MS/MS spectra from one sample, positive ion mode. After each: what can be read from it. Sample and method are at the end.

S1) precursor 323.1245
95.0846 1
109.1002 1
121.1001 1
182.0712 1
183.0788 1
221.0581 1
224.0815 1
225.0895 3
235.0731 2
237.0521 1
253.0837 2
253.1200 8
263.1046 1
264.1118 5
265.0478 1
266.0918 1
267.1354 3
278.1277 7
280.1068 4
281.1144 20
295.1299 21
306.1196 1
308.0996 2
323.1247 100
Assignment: Ion formula C20H19O4+; adduct and structure open. Confidence 0.99. tR 335 s.
Peak formulas, by exact mass: 183.0788: C13H11O+; 225.0895: C15H13O2+ (C5H6O2 lost); 235.0731: C16H11O2+ (C4H8O2 lost); 237.0521: C15H9O3+ (C5H10O lost); 253.0837: C16H13O3+ (C4H6O lost); 253.1200: C17H17O2+ (C3H2O2 lost); 263.1046: C18H15O2+ (C2H4O2 lost); 264.1118: C18H16O2+•; 267.1354: C18H19O2+ (C2O2 lost); 278.1277: C19H18O2+•; 280.1068: C18H16O3+•; 281.1144: C18H17O3+ (C2H2O lost); 295.1299: C19H19O3+ (CO lost); 323.1247: precursor

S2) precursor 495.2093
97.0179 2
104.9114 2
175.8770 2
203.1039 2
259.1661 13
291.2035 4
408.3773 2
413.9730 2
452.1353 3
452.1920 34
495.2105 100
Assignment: Unassigned. tR 335 s.

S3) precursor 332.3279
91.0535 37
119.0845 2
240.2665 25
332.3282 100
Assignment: Benzyl-dimethyl-tetradecylammonium, CCCCCCCCCCCCCC[N+](C)(C)Cc1ccccc1 or a close isomer (C23H42N, [M]+). Likely class: Benzene and substituted derivatives. Confidence 0.99. tR 335 s.
Peak formulas, by exact mass: 91.0535: C7H7+; 119.0845: C9H11+; 240.2665: C16H34N+ (C7H8 lost); 332.3282: precursor
Chance of each structure for C23H42N [M]+: Benzyl-dimethyl-tetradecylammonium, CCCCCCCCCCCCCC[N+](C)(C)Cc1ccccc1: 0.99; something else: 0.01

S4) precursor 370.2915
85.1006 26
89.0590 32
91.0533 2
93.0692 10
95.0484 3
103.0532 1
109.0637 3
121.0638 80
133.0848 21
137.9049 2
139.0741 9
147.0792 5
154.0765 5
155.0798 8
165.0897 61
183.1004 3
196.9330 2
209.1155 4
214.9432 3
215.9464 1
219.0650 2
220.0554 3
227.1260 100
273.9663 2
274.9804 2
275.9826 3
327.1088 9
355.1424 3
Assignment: C21H40NO4+; most likely C21H36O4 as [M+NH4]+. No structure assigned. Likely class: Phenol ethers. Confidence 0.98. tR 337 s.
Peak formulas, by exact mass: 85.1006: C6H13+; 93.0692: C7H9+; 121.0638: C8H9O+; 139.0741: C8H11O2+; 147.0792: C10H11O+; 165.0897: C10H13O2+; 227.1260: C12H19O4+
Chance of each structure for C21H36O4 [M+NH4]+: CCCCCCC(C)(C)c1ccc(OCCOCCOCCO)cc1: 0.29; something else: 0.71

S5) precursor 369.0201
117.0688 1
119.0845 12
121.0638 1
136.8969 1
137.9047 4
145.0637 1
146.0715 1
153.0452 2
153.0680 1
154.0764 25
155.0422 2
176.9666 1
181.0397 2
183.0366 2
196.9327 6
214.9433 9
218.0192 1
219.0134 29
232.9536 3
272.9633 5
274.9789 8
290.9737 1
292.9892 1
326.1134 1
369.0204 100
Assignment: No annotation. tR 339 s.

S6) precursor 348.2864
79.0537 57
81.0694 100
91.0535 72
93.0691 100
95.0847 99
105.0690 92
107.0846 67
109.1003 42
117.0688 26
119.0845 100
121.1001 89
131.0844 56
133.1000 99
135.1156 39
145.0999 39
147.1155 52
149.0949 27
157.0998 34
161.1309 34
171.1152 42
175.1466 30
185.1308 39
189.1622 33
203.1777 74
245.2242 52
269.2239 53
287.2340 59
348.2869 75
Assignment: C22H37NO2, seen as [M+H]+: NAE 20:4. The chain is known only by its carbons and double bonds. (N-acylethanolamine). tR 339 s.
Peak formulas, by exact mass: 79.0537: C6H7+; 81.0694: C6H9+; 91.0535: C7H7+; 93.0691: C7H9+; 95.0847: C7H11+; 105.0690: C8H9+; 107.0846: C8H11+; 109.1003: C8H13+; 117.0688: C9H9+; 119.0845: C9H11+; 121.1001: C9H13+; 131.0844: C10H11+; 133.1000: C10H13+; 135.1156: C10H15+; 145.0999: C11H13+; 147.1155: C11H15+; 157.0998: C12H13+; 161.1309: C12H17+; 171.1152: C13H15+; 175.1466: C13H19+; 185.1308: C14H17+; 189.1622: C14H21+; 203.1777: C15H23+; 245.2242: C18H29+; 269.2239: C20H29+ (C2H9NO2 lost); 287.2340: C20H31O+ (C2H7NO lost); 348.2869: precursor

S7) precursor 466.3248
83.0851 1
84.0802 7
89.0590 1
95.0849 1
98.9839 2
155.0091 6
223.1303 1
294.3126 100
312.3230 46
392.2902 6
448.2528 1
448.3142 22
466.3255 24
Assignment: C23H49NO6P+; most likely C23H48NO6P as [M+H]+. No structure assigned. Likely class: Glycerophospholipids. Confidence 0.97. tR 341 s.
Peak formulas, by exact mass: 84.0802: C5H10N+; 155.0091: C3H8O5P+; 294.3126: C20H40N+; 312.3230: C20H42NO+; 392.2902: C20H43NO4P+ (C3H6O2 lost); 448.3142: C23H47NO5P+ (H2O lost); 466.3255: precursor

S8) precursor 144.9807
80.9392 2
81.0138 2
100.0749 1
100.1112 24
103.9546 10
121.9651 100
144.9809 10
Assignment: Unassigned. tR 342 s.

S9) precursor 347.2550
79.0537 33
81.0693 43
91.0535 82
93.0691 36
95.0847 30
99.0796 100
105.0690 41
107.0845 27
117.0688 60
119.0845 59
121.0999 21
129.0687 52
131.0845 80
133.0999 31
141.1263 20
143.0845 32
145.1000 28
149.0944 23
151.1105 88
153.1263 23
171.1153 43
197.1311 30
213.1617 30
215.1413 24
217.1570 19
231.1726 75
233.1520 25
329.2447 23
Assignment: Ion formula C22H35O3+; adduct and structure open. Confidence 1.00. tR 344 s.
Peak formulas, by exact mass: 79.0537: C6H7+; 81.0693: C6H9+; 91.0535: C7H7+; 93.0691: C7H9+; 95.0847: C7H11+; 99.0796: C6H11O+; 105.0690: C8H9+; 107.0845: C8H11+; 117.0688: C9H9+; 119.0845: C9H11+; 121.0999: C9H13+; 129.0687: C10H9+; 131.0845: C10H11+; 133.0999: C10H13+; 141.1263: C9H17O+; 143.0845: C11H11+; 145.1000: C11H13+; 149.0944: C10H13O+; 151.1105: C10H15O+; 153.1263: C10H17O+; 171.1153: C13H15+; 213.1617: C16H21+; 215.1413: C15H19O+; 217.1570: C15H21O+; 231.1726: C16H23O+; 233.1520: C15H21O2+; 329.2447: C22H33O2+ (H2O lost)

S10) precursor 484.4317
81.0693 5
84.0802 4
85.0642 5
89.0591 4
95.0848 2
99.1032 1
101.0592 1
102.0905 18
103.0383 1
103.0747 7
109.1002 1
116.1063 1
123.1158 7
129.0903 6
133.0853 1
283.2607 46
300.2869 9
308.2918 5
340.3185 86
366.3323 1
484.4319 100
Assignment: Ion formula C29H58NO4+; adduct and structure open. Likely class: Fatty Acyls. Confidence 0.92. tR 345 s.
Peak formulas, by exact mass: 81.0693: C6H9+; 84.0802: C5H10N+; 85.0642: C5H9O+; 102.0905: C5H12NO+; 103.0747: C5H11O2+; 123.1158: C9H15+; 129.0903: C7H13O2+; 283.2607: C18H35O2+; 300.2869: C18H38NO2+; 308.2918: C20H38NO+; 340.3185: C21H42NO2+; 484.4319: precursor

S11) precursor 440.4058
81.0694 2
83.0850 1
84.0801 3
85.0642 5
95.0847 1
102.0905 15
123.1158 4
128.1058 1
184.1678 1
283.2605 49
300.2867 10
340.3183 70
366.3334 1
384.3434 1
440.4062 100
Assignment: C27H54NO3+; most likely C27H53NO3 as [M+H]+. No structure assigned. Likely class: Fatty Acyls. Confidence 0.98. tR 346 s.
Peak formulas, by exact mass: 84.0801: C5H10N+; 85.0642: C5H9O+; 102.0905: C5H12NO+; 123.1158: C9H15+; 283.2605: C18H35O2+; 300.2867: C18H38NO2+; 340.3183: C21H42NO2+; 440.4062: precursor
Chance of each structure for C27H53NO3 [M+H]+: CCCCCCCCCCCCCCCC(=O)OCCN1C(C)(C)CC(O)CC1(C)C (in silico): 0.20; something else: 0.80

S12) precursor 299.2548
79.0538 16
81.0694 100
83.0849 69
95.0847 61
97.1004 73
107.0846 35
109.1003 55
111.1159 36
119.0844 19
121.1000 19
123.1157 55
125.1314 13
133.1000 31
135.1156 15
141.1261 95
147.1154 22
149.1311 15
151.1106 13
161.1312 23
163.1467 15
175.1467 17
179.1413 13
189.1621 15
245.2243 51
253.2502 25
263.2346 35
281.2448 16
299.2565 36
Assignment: Ion formula C18H35O3+; adduct and structure open. Confidence 1.00. tR 347 s.
Peak formulas, by exact mass: 79.0538: C6H7+; 81.0694: C6H9+; 83.0849: C6H11+; 95.0847: C7H11+; 97.1004: C7H13+; 107.0846: C8H11+; 109.1003: C8H13+; 111.1159: C8H15+; 119.0844: C9H11+; 121.1000: C9H13+; 123.1157: C9H15+; 125.1314: C9H17+; 133.1000: C10H13+; 135.1156: C10H15+; 141.1261: C9H17O+; 147.1154: C11H15+; 149.1311: C11H17+; 151.1106: C10H15O+; 161.1312: C12H17+; 163.1467: C12H19+; 245.2243: C18H29+ (3 H2O lost); 253.2502: C17H33O+ (CH2O2 lost); 263.2346: C18H31O+ (2 H2O lost); 281.2448: C18H33O2+ (H2O lost); 299.2565: precursor

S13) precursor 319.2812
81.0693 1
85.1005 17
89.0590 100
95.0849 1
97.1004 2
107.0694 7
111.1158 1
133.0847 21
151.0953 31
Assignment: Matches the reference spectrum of Triethylene Glycol Monododecyl Ether. Formula C18H38O4, ion [M+H]+, structure CCCCCCCCCCCCOCCOCCOCCO. The spectrum does not place double bonds or branches. tR 349 s.
Peak formulas, by exact mass: 85.1005: C6H13+; 97.1004: C7H13+; 107.0694: C4H11O3+; 111.1158: C8H15+; 151.0953: C6H15O4+

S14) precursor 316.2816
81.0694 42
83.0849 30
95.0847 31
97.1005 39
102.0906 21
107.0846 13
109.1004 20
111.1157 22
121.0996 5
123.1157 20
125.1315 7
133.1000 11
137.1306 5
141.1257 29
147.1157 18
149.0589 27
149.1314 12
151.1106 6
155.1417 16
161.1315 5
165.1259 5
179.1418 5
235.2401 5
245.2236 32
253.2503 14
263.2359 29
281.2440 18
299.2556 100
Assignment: Ion formula C18H38NO3+; adduct and structure open. Likely class: Fatty Acyls. Confidence 1.00. tR 349 s.
Peak formulas, by exact mass: 81.0694: C6H9+; 83.0849: C6H11+; 95.0847: C7H11+; 97.1005: C7H13+; 107.0846: C8H11+; 109.1004: C8H13+; 111.1157: C8H15+; 121.0996: C9H13+; 123.1157: C9H15+; 125.1315: C9H17+; 133.1000: C10H13+; 137.1306: C10H17+; 141.1257: C9H17O+; 147.1157: C11H15+; 149.1314: C11H17+; 151.1106: C10H15O+; 155.1417: C10H19O+; 161.1315: C12H17+; 165.1259: C11H17O+; 235.2401: C17H31+ (CH7NO3 lost); 245.2236: C18H29+ (H9NO3 lost); 253.2503: C17H33O+ (CH5NO2 lost); 299.2556: C18H35O3+ (NH3 lost)

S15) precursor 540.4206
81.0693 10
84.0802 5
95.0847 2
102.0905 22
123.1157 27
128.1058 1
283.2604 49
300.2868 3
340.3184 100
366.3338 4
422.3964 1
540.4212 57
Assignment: Ion formula C31H58NO6+; adduct and structure open. Likely class: Fatty Acyls. Confidence 0.99. tR 352 s.
Peak formulas, by exact mass: 81.0693: C6H9+; 84.0802: C5H10N+; 102.0905: C5H12NO+; 123.1157: C9H15+; 283.2604: C18H35O2+; 340.3184: C21H42NO2+; 540.4212: precursor

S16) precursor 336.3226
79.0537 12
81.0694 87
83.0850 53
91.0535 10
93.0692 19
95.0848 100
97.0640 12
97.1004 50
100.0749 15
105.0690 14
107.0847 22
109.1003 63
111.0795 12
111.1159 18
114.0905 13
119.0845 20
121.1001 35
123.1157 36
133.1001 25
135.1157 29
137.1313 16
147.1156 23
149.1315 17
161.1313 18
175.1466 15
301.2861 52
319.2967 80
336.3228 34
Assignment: C22H42NO+; most likely C22H41NO as [M+H]+. No structure assigned. Confidence 0.95. tR 355 s.
Peak formulas, by exact mass: 79.0537: C6H7+; 81.0694: C6H9+; 83.0850: C6H11+; 91.0535: C7H7+; 93.0692: C7H9+; 95.0848: C7H11+; 97.0640: C6H9O+; 97.1004: C7H13+; 100.0749: C5H10NO+; 105.0690: C8H9+; 107.0847: C8H11+; 109.1003: C8H13+; 111.0795: C7H11O+; 111.1159: C8H15+; 114.0905: C6H12NO+; 119.0845: C9H11+; 121.1001: C9H13+; 123.1157: C9H15+; 133.1001: C10H13+; 135.1157: C10H15+; 137.1313: C10H17+; 147.1156: C11H15+; 149.1315: C11H17+; 161.1313: C12H17+; 175.1466: C13H19+; 301.2861: C22H37+ (H2O + NH3 lost); 319.2967: C22H39O+ (NH3 lost); 336.3228: precursor

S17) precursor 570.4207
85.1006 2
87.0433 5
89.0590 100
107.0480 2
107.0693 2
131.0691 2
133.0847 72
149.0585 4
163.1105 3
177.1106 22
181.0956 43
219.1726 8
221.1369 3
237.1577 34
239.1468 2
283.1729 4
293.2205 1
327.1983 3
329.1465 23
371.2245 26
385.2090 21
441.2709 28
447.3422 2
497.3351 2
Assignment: C34H52N2O4, seen as [M+NH4]+; assigned to Antioxidant 1024, CC(C)(C)c1cc(CCC(=O)NNC(=O)CCc2cc(C(C)(C)C)c(O)c(C(C)(C)C)c2)cc(C(C)(C)C)c1O. Confidence 0.92. tR 358 s.
Peak formulas, by exact mass: 87.0433: C4H7O2+; 149.0585: C9H9O2+; 181.0956: C9H13N2O2+; 219.1726: C15H23O+ (*Cc1cc(C(C)(C)C)c(O)c(C(C)(C)C)c1); 237.1577: C13H21N2O2+; 329.1465: C18H21N2O4+; 385.2090: C22H29N2O4+; 441.2709: C26H37N2O4+
Chance of each structure for C34H52N2O4 [M+NH4]+: Antioxidant 1024, CC(C)(C)c1cc(CCC(=O)NNC(=O)CCc2cc(C(C)(C)C)c(O)c(C(C)(C)C)c2)cc(C(C)(C)C)c1O: 0.92; something else: 0.08

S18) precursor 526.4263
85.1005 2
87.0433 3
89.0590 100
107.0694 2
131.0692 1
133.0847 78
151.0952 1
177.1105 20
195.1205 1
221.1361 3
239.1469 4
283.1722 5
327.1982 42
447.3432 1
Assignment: C27H60NO8+; most likely C27H56O8 as [M+NH4]+. No structure assigned. Likely class: Organooxygen compounds. Confidence 0.99. tR 359 s.
Peak formulas, by exact mass: 283.1722: C12H27O7+; 327.1982: C14H31O8+
Chance of each structure for C27H56O8 [M+NH4]+: CCCCCCCCCCCCCOCCOCCOCCOCCOCCOCCOCCO: 0.19; CCCCCCCCCCCC(C)OCCOCCOCCOCCOCCOCCOCCO (in silico): 0.10; something else: 0.71

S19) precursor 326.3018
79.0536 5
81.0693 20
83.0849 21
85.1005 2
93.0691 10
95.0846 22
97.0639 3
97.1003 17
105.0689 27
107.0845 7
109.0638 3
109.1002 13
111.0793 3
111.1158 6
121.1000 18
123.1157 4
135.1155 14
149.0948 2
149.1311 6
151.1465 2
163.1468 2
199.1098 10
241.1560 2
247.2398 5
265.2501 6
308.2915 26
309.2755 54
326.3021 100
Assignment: Lipid NAE 18:1 (C20H39NO2, [M+H]+); chains and positions are not fixed. Confidence 0.96. tR 362 s.
Peak formulas, by exact mass: 79.0536: C6H7+; 81.0693: C6H9+; 83.0849: C6H11+; 93.0691: C7H9+; 95.0846: C7H11+; 97.0639: C6H9O+; 97.1003: C7H13+; 105.0689: C8H9+; 107.0845: C8H11+; 109.0638: C7H9O+; 109.1002: C8H13+; 111.0793: C7H11O+; 111.1158: C8H15+; 121.1000: C9H13+; 123.1157: C9H15+; 135.1155: C10H15+; 149.1311: C11H17+; 247.2398: C18H31+ (C2H9NO2 lost); 265.2501: C18H33O+ (C2H7NO lost); 308.2915: C20H38NO+ (H2O lost); 309.2755: C20H37O2+ (NH3 lost); 326.3021: precursor

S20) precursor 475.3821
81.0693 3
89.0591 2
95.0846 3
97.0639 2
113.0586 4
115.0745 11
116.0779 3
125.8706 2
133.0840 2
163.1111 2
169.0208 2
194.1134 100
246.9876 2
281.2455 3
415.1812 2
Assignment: Unassigned. tR 364 s.

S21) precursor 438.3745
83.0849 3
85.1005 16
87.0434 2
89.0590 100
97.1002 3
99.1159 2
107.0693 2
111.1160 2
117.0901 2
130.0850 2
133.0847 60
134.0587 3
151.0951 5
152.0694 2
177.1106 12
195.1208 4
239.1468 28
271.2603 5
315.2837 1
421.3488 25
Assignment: C23H52NO6+; most likely C23H48O6 as [M+NH4]+. No structure assigned. Likely class: Organooxygen compounds. Confidence 0.99. tR 367 s.
Peak formulas, by exact mass: 85.1005: C6H13+; 151.0951: C6H15O4+; 195.1208: C8H19O5+; 239.1468: C10H23O6+; 421.3488: C23H49O6+ (NH3 lost)
Chance of each structure for C23H48O6 [M+NH4]+: 2-[2-[2-[2-(2-tridecoxyethoxy)ethoxy]ethoxy]ethoxy]ethanol, CCCCCCCCCCCCCOCCOCCOCCOCCOCCO: 0.30; something else: 0.70

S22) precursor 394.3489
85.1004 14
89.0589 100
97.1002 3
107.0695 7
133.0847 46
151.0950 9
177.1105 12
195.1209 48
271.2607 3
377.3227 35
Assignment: C21H48NO5+; most likely C21H44O5 as [M+NH4]+. No structure assigned. Likely class: Organooxygen compounds. Confidence 0.96. tR 369 s.
Peak formulas, by exact mass: 85.1004: C6H13+; 107.0695: C4H11O3+; 151.0950: C6H15O4+; 195.1209: C8H19O5+; 377.3227: C21H45O5+ (NH3 lost)
Chance of each structure for C21H44O5 [M+NH4]+: 2-[2-[2-(2-tridecoxyethoxy)ethoxy]ethoxy]ethanol, CCCCCCCCCCCCCOCCOCCOCCOCCO: 0.13; 2-[2-[2-(2-tridecan-7-yloxyethoxy)ethoxy]ethoxy]ethanol, CCCCCCC(CCCCCC)OCCOCCOCCOCCO: 0.06; CCCCCCCCCCCC(C)OCCOCCOCCOCCO (in silico): 0.04; something else: 0.77

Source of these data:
Species: Homo sapiens
Mass spectrometer: Q Exactive
Study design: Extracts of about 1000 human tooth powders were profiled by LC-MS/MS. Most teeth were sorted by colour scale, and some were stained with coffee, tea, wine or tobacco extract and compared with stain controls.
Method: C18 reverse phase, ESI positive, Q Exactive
Extract: methanol-water (1:1)
Clinical group: no disease reported
Material: tooth powder
Project: phase2 1000 teeth
